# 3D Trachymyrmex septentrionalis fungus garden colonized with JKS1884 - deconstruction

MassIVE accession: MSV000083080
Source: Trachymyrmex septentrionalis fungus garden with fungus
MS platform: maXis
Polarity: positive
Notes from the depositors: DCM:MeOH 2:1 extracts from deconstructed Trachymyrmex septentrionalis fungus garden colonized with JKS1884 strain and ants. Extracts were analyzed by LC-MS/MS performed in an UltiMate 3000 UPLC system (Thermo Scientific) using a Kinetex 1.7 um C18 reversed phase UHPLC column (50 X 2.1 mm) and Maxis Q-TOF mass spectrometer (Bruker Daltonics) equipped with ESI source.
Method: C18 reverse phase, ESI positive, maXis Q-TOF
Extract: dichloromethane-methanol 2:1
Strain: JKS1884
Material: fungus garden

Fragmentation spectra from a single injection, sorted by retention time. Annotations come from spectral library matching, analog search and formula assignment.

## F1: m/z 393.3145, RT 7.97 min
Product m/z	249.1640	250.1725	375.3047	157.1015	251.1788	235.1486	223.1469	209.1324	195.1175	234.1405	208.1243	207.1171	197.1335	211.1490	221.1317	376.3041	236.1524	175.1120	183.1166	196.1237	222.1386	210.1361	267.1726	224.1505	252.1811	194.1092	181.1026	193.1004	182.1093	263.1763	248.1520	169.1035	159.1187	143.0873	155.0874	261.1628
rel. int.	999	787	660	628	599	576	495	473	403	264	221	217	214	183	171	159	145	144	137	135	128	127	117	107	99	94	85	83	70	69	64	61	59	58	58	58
Best ion formula, uncertain: C28H41O+.
Peak assignments: 157.1015: C12H13+; 175.1120: C12H15O+; 183.1166: C14H15+; 193.1004: C15H13+; 195.1175: C15H15+ (C13H26O lost); 197.1335: C15H17+ (C13H24O lost); 207.1171: C16H15+ (C12H26O lost); 208.1243: C16H16+•; 209.1324: C16H17+ (C12H24O lost); 211.1490: C16H19+ (C12H22O lost); 221.1317: C17H17+ (C11H24O lost); 234.1405: C18H18+•; 235.1486: C18H19+ (C10H22O lost); 249.1640: C19H21+ (C9H20O lost); 250.1725: C19H22+•; 251.1788: C19H23+ (C9H18O lost); 375.3047: C28H39+ (H2O lost)

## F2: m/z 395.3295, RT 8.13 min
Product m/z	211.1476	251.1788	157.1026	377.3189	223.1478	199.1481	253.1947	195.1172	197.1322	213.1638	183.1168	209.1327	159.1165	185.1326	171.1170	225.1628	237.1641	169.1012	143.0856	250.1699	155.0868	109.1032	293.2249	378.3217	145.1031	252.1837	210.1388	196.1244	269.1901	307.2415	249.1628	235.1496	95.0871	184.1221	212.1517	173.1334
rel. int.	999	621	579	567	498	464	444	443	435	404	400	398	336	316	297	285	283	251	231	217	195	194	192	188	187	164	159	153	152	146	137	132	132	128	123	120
The ion is C28H43O+. Likely class: Steroids and steroid derivatives.
Possible structures (probability): Cerevisterol, CC(C)C(C)C=CC(C)C1CCC2C3=CC(O)C4(O)CC(O)CCC4(C)C3CCC21C as [M+H-2H2O]+, p=18%; ergosta-5,7,22,24(28)-tetraen-3beta-ol, C=C(C=CC(C)C1CCC2C3=CC=C4CC(O)CCC4(C)C3CCC21C)C(C)C as [M+H]+, p=14%; 2beta,3beta,12alpha-trihydroxyergosta-7,22-diene, CC(C)C(C)C=CC(C)C1CCC2C3=CCC4CC(O)C(O)CC4(C)C3CC(O)C21C as [M+H-2H2O]+, p=6%; other, p=62%
Peak assignments: 143.0856: C11H11+; 155.0868: C12H11+; 159.1165: C12H15+; 169.1012: C13H13+; 171.1170: C13H15+; 173.1334: C13H17+; 183.1168: C14H15+; 185.1326: C14H17+; 195.1172: C15H15+; 196.1244: C15H16+•; 197.1322: C15H17+ (C13H26O lost); 199.1481: C15H19+ (C13H24O lost); 209.1327: C16H17+ (C12H26O lost); 211.1476: C16H19+ (C12H24O lost); 213.1638: C16H21+ (C12H22O lost); 223.1478: C17H19+ (C11H24O lost); 237.1641: C18H21+ (C10H22O lost); 251.1788: C19H23+ (C9H20O lost); 253.1947: C19H25+ (C9H18O lost); 269.1901: C19H25O+ (C9H18 lost); 307.2415: C23H31+ (C5H12O lost); 377.3189: C28H41+ (H2O lost)

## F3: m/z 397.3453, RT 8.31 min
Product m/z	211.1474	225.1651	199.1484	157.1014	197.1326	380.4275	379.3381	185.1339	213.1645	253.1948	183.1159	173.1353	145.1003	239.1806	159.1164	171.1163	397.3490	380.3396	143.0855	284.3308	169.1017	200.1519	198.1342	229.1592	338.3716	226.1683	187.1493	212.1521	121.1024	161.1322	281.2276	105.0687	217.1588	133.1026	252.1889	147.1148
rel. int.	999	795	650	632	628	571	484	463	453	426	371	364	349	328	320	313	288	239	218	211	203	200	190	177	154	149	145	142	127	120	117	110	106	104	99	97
The ion is C28H45O+. Likely class: Steroids and steroid derivatives.
Peak assignments: 143.0855: C11H11+; 157.1014: C12H13+; 159.1164: C12H15+; 161.1322: C12H17+; 169.1017: C13H13+; 171.1163: C13H15+; 187.1493: C14H19+; 197.1326: C15H17+; 199.1484: C15H19+ (C13H26O lost); 211.1474: C16H19+ (C12H26O lost); 213.1645: C16H21+ (C12H24O lost); 217.1588: C15H21O+ (C13H24 lost); 225.1651: C17H21+ (C11H24O lost); 229.1592: C16H21O+ (C12H24 lost); 239.1806: C18H23+ (C10H22O lost); 253.1948: C19H25+ (C9H20O lost); 281.2276: C21H29+ (C7H16O lost); 379.3381: C28H43+ (H2O lost); 397.3490: C28H45O+ precursor

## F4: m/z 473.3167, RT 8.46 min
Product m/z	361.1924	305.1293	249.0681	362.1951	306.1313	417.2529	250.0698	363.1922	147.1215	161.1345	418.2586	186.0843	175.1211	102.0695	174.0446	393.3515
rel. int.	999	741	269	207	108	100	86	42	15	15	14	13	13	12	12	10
C29H46O3P+; most likely C29H45O3P as [M+H]+. No structure assigned. Likely class: Benzene and substituted derivatives.
Possible structures for C29H45O3P [M+H]+ (probability): CC(C)(C)c1ccc(OP(C)(=O)Oc2ccc(C(C)(C)C)cc2C(C)(C)C)c(C(C)(C)C)c1, p=25%; bis(2,4-ditert-butylphenyl) methyl phosphite, COP(Oc1ccc(C(C)(C)C)cc1C(C)(C)C)Oc1ccc(C(C)(C)C)cc1C(C)(C)C, p=14%; Cc1cc(C(C)(C)C)c(OP(O)Oc2ccc(C(C)(C)C)cc2C(C)(C)C)c(C(C)(C)C)c1, p=11%; other, p=50%
Peak assignments: 249.0681: C13H14O3P+; 305.1293: C17H22O3P+ (C12H24 lost); 361.1924: C21H30O3P+ (C8H16 lost)

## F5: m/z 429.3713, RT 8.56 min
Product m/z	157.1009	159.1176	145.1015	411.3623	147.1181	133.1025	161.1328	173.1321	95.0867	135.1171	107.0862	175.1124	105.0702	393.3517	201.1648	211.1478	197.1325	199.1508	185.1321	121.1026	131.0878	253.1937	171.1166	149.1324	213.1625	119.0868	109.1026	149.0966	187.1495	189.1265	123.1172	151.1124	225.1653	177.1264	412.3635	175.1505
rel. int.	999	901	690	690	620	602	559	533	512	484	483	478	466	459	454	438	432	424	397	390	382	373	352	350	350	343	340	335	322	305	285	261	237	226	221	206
The ion is C29H49O2+. Likely class: Steroids and steroid derivatives.
Peak assignments: 105.0702: C8H9+; 107.0862: C8H11+; 123.1172: C9H15+; 135.1171: C10H15+; 145.1015: C11H13+; 147.1181: C11H15+; 149.0966: C10H13O+; 149.1324: C11H17+; 151.1124: C10H15O+; 157.1009: C12H13+; 159.1176: C12H15+; 161.1328: C12H17+; 171.1166: C13H15+; 173.1321: C13H17+; 175.1124: C12H15O+; 185.1321: C14H17+; 187.1495: C14H19+; 197.1325: C15H17+; 201.1648: C15H21+; 211.1478: C16H19+; 225.1653: C17H21+; 393.3517: C29H45+ (2 H2O lost); 411.3623: C29H47O+ (H2O lost)

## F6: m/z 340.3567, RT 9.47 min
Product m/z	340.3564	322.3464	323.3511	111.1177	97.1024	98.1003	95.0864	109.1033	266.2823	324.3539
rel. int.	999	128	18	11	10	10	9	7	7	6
C22H46NO+; most likely C22H45NO as [M+H]+. No structure assigned.
Possible structures for C22H45NO [M+H]+ (probability): 2-[[(Z)-icos-11-enyl]amino]ethanol, CCCCCCCCC=CCCCCCCCCCCNCCO, p=28%; 3-(nonadec-1-enylamino)propan-1-ol, CCCCCCCCCCCCCCCCCC=CNCCCO, p=6%; CCCCCCCCCCCCCCCCC1CCC(O)C(C)N1 (in silico), p=3%; other, p=63%
Peak assignments: 95.0864: C7H11+; 111.1177: C8H15+; 322.3464: C22H44N+ (H2O lost); 340.3564: C22H46NO+ precursor

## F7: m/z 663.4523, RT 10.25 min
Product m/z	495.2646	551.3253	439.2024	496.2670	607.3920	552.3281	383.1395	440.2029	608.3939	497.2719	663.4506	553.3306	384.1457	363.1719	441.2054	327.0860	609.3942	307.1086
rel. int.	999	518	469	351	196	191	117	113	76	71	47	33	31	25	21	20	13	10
[M+H]+, C42H63O4P, CC(C)(C)c1ccc(OP(=O)(Oc2ccc(C(C)(C)C)cc2C(C)(C)C)Oc2ccc(C(C)(C)C)cc2C(C)(C)C)c(C(C)(C)C)c1, Tris(2,4-di-tert-butylphenyl)phosphate [level 2]. (Organic acids and derivatives > Organic phosphoric acids and derivatives).
Peak assignments: 383.1395: C22H24O4P+; 439.2024: C26H32O4P+; 495.2646: C30H40O4P+ (C12H24 lost); 607.3920: C38H56O4P+ (C4H8 lost); 663.4506: C42H64O4P+ precursor
